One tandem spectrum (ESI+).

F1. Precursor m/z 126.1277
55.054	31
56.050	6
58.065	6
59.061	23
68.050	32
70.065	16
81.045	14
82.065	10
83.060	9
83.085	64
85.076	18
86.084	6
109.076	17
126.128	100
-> Composition C8H16N+; not identified further. Elutes at 8.7 min.
Chance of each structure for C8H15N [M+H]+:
  27% N-cyclohexylethanimine, CC=NC1CCCCC1
  11% 1-cyclohexylaziridine, C1CCC(N2CC2)CC1
  62% not listed

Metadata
Sample origin: Mus musculus
Mass spectrometer: Q Exactive
Dataset: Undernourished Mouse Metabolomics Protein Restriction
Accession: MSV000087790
